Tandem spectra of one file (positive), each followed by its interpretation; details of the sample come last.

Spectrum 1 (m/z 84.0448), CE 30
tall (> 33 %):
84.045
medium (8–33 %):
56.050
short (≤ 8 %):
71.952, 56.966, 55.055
No annotation. RT 1578 s.

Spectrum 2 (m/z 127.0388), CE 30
tall (> 33 %):
109.029 [C6H5O2+ loss of H2O], 82.066, 71.050 [C4H7O+ loss of C2O2]
medium (8–33 %):
81.071, 57.035 [C3H5O+ loss of C3H2O2]
Composition C6H7O3+; not identified further. Confidence 1.00. RT 1615 s.

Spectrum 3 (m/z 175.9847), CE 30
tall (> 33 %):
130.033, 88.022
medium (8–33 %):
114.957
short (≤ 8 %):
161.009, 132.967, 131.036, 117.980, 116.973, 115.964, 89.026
Unassigned. RT 1618 s.

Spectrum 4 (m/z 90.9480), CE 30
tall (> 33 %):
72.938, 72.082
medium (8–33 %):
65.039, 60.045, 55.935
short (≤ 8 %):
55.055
Unknown. RT 1624 s.

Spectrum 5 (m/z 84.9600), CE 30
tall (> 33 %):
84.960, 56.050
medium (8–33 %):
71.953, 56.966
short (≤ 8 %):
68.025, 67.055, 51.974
No annotation. RT 1651 s.

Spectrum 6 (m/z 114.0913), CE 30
tall (> 33 %):
114.091 [C6H12NO+ precursor]
medium (8–33 %):
72.938, 70.030 [C3H4NO+ loss of C3H8], 69.071 [C5H9+ loss of CH3NO]
short (≤ 8 %):
97.065 [C6H9O+ loss of NH3], 79.056, 68.050 [C4H6N+ loss of C2H6O]
Composition C6H12NO+; not identified further. Confidence 1.00. RT 1702 s.
Candidates, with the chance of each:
  0.11 Caprolactam, OC1=NCCCCC1 as [M+H]+
  0.06 Aminocaproic acid, NCCCCCC(=O)O as [M+H-H2O]+
  0.83 not listed

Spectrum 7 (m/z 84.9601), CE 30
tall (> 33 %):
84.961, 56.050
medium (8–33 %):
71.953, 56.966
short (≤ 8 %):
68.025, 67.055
Not annotated. RT 1704 s.

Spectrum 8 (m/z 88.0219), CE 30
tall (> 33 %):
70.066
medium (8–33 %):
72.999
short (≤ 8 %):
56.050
No annotation. RT 1705 s.

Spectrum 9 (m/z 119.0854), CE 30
tall (> 33 %):
119.085 [C9H11+ precursor], 91.055 [C7H7+ loss of C2H4]
medium (8–33 %):
90.948, 74.953, 72.938, 56.943, 55.935
short (≤ 8 %):
72.081
Composition C9H11+; not identified further. May be an in-source fragment. Confidence 0.98. RT 1736 s.

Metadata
Organism: Homo sapiens
Acquired on: Agilent 6545 QTOF
Extract: 80% methanol
Genotype: KDM2B knockdown (shKDM2B)
Material: breast cancer cells
Strain: MDA-MB-231
Sample: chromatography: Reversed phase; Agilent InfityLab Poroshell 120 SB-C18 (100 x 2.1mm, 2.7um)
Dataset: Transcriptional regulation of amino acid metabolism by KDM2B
